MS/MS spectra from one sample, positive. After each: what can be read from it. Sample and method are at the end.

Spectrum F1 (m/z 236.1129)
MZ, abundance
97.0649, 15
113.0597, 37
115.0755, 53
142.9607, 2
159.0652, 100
Ion C9H18NO6+, likely [M+NH4]+ of C9H14O6; structure open. It comes off at 2.4 min.
Possible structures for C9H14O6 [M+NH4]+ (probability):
  triacetin, CC(=O)OCC(COC(C)=O)OC(C)=O 22%
  other 78%
Peaks:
  97.0649: C6H9O+ loss of C3H9NO5
  113.0597: C6H9O2+ loss of C3H9NO4
  115.0755: C6H11O2+ loss of C3H7NO4
  159.0652: C7H11O4+ loss of C2H7NO2

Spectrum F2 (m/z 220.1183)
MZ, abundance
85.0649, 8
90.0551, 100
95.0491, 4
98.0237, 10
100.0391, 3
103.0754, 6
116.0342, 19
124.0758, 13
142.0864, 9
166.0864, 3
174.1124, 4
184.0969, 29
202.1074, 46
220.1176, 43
[M+H]+ of pantothenic acid (C9H17NO5); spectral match. N(CCC(=O)O)C(=O)C(O)C(C)(C)CO. Class: Organic oxygen compounds / Organooxygen compounds. It comes off at 0.6 min.
Peaks:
  85.0649: C5H9O+ loss of C4H9NO4
  90.0551: C3H8NO2+ loss of C6H10O3
  95.0491: C6H7O+ loss of C3H11NO4
  98.0237: C4H4NO2+ loss of C5H14O3
  100.0391: C4H6NO2+ loss of C5H12O3
  103.0754: C5H11O2+ (*C(O)C(C)(C)CO)
  116.0342: C4H6NO3+ (*C(=O)NCCC(=O)O)
  124.0758: C7H10NO+ loss of C2H8O4
  142.0864: C7H12NO2+ loss of C2H6O3
  166.0864: C9H12NO2+ loss of 3 H2O
  174.1124: C8H16NO3+ loss of CH2O2
  184.0969: C9H14NO3+ loss of 2 H2O
  202.1074: C9H16NO4+ loss of H2O
  220.1176: precursor

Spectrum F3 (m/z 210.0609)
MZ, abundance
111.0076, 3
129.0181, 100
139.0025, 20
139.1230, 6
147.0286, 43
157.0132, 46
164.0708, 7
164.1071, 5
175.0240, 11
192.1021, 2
Level 2: Citric acid | C6H8O7 | [M+NH4]+ | O=C(O)CC(O)(CC(=O)O)C(=O)O. Compound class: Carboxylic acids and derivatives. It comes off at 0.6 min.
Peaks:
  111.0076: C5H3O3+ loss of CH9NO4
  129.0181: C5H5O4+ loss of CH7NO3
  147.0286: C5H7O5+ loss of CH5NO2
  157.0132: C6H5O5+ loss of 2 H2O + NH3
  175.0240: C6H7O6+ loss of H2O + NH3

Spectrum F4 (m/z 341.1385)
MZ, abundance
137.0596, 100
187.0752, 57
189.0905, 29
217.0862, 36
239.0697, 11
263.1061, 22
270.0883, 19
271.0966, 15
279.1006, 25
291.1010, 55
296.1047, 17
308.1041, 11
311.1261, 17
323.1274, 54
Composition C20H21O5+; not identified further. It comes off at 2.0 min.
Peaks:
  137.0596: C8H9O2+
  187.0752: C12H11O2+ loss of C8H10O3
  189.0905: C12H13O2+ loss of C8H8O3
  217.0862: C13H13O3+ loss of C7H8O2
  239.0697: C15H11O3+ loss of C5H10O2
  263.1061: C18H15O2+ loss of C2H6O3
  270.0883: C16H14O4+•
  271.0966: C16H15O4+ loss of C4H6O
  291.1010: C19H15O3+ loss of CH6O2
  296.1047: C18H16O4+•
  308.1041: C19H16O4+•
  323.1274: C20H19O4+ loss of H2O

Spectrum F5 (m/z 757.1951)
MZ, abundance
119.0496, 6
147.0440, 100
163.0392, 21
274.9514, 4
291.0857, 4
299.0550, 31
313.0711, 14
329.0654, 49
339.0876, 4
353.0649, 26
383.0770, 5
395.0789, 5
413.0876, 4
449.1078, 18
Isoorientin 2''-[p-coumaroyl-(->6)-glucoside], O=C(C=Cc1ccc(O)cc1)OCC1OC(OC2C(c3c(O)cc4oc(-c5ccc(O)c(O)c5)cc(=O)c4c3O)OC(CO)C(O)C2O)C(O)C(O)C1O or a close isomer (C36H36O18, [M+H]+). Likely class: Flavonoids. It comes off at 2.5 min.
Possible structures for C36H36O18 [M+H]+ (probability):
  Isoorientin 2''-[p-coumaroyl-(->6)-glucoside], O=C(C=Cc1ccc(O)cc1)OCC1OC(OC2C(c3c(O)cc4oc(-c5ccc(O)c(O)c5)cc(=O)c4c3O)OC(CO)C(O)C2O)C(O)C(O)C1O 10%
  O=C(C=Cc1ccc(O)cc1)OCC1OC(Oc2cc3oc(-c4ccc(O)c(O)c4)cc(=O)c3c(O)c2C2OC(CO)C(O)C(O)C2O)C(O)C(O)C1O (in silico) 7%
  other 83%
Peaks:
  119.0496: C8H7O+
  147.0440: C9H7O2+
  163.0392: C9H7O3+
  274.9514: C4H3O14+
  291.0857: C15H15O6+
  299.0550: C16H11O6+
  313.0711: C17H13O6+
  329.0654: C17H13O7+
  353.0649: C19H13O7+
  383.0770: C20H15O8+
  413.0876: C21H17O9+
  449.1078: C21H21O11+

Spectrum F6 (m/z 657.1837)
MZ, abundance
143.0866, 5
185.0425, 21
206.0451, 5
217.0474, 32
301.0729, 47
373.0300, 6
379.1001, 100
No annotation. It comes off at 2.0 min.

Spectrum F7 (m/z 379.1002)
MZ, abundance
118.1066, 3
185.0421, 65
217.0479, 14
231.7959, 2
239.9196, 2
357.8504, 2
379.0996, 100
Ion C16H20NaO9+, likely [M+Na]+ of C16H20O9; structure open. It comes off at 1.9 min.
Possible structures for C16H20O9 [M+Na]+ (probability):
  COc1cc(C=CC(=O)O)ccc1OC1OC(CO)C(O)C(O)C1O 8%
  Feruloyl Hexoside, COc1cc(C=CC(=O)OC2OC(CO)C(O)C(O)C2O)ccc1O 8%
  COc1ccc(C=CC(=O)O)cc1OC1OC(CO)C(O)C(O)C1O 3%
  other 81%
Peaks:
  185.0421: C6H10NaO5+ loss of C10H10O4
  217.0479: C10H10NaO4+ loss of C6H10O5
  379.0996: precursor

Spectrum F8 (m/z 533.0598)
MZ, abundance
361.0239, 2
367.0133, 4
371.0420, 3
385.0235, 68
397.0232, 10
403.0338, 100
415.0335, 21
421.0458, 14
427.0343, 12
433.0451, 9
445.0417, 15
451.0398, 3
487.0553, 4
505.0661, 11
Not annotated. It comes off at 2.3 min.

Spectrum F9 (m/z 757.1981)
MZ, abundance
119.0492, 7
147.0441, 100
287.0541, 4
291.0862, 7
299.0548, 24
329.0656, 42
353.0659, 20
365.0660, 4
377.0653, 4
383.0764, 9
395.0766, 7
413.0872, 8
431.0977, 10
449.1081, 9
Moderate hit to Isoorientin-2''-O-(6'''-(E)-P-coumaroyl)-glucoside, O=C(C=Cc1ccc(O)cc1)OCC1OC(OC2C(c3c(O)cc4oc(-c5ccc(O)c(O)c5)cc(=O)c4c3O)OC(CO)C(O)C2O)C(O)C(O)C1O; C36H36O18 as [M+H]+. The formula is firmer than the structure. Compound class: Phenylpropanoids and polyketides > Flavonoids. It comes off at 2.4 min.
Peaks:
  147.0441: C9H7O2+
  287.0541: C15H11O6+
  291.0862: C15H15O6+
  299.0548: C16H11O6+
  329.0656: C17H13O7+
  353.0659: C19H13O7+
  377.0653: C21H13O7+
  383.0764: C20H15O8+
  413.0872: C21H17O9+
  449.1081: C21H21O11+

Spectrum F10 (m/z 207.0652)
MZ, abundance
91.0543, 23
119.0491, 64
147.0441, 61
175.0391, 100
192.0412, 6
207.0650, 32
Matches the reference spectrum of Sinapic acid. Formula C11H12O5, ion [M+H-H2O]+, structure c1(OC)cc(C=CC(=O)O)cc(OC)c1O. Class: Cinnamic acids and derivatives. It comes off at 2.1 min.
Peaks:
  91.0543: C7H7+ benzyl/tropylium
  119.0491: C8H7O+ loss of C3H4O3
  147.0441: C9H7O2+ coumaroyl acylium
  175.0391: C10H7O3+ loss of CH4O
  207.0650: precursor

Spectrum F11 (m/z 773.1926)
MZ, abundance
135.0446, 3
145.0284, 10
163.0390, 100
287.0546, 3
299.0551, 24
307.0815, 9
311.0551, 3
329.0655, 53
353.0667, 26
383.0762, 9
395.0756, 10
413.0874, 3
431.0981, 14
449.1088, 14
Ion C36H37O19+, likely [M+H]+ of C36H36O19; structure open. It comes off at 2.4 min.
Possible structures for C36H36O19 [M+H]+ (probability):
  O=C(C=Cc1ccc(O)c(O)c1)OCC1OC(OC2C(c3c(O)cc4oc(-c5ccc(O)c(O)c5)cc(=O)c4c3O)OC(CO)C(O)C2O)C(O)C(O)C1O (in silico) 14%
  O=C(C=Cc1ccc(O)c(O)c1)OCC1OC(Oc2cc3oc(-c4ccc(O)c(O)c4)cc(=O)c3c(O)c2C2OC(CO)C(O)C(O)C2O)C(O)C(O)C1O (in silico) 6%
  other 80%
Peaks:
  145.0284: C9H5O2+
  163.0390: C9H7O3+
  299.0551: C16H11O6+
  307.0815: C15H15O7+
  329.0655: C17H13O7+
  353.0667: C19H13O7+
  383.0762: C20H15O8+
  395.0756: C21H15O8+
  431.0981: C21H19O10+
  449.1088: C21H21O11+

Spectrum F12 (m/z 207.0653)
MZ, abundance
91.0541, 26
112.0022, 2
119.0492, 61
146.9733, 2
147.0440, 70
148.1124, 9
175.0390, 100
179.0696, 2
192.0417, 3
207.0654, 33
Level 2: Sinapic acid | C11H12O5 | [M+H-H2O]+ | COc1cc(C=CC(=O)O)cc(OC)c1O. It comes off at 2.2 min.
Peaks:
  91.0541: C7H7+ benzyl/tropylium
  119.0492: C8H7O+ loss of C3H4O3
  147.0440: C9H7O2+ coumaroyl acylium
  175.0390: C10H7O3+ loss of CH4O
  179.0696: C10H11O3+ loss of CO
  207.0654: precursor

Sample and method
Species: Cucumis melo
Acquired on: Q Exactive
Treatment: Pseudomonas 3610
Material: leaf 1
Study: bacterized plants
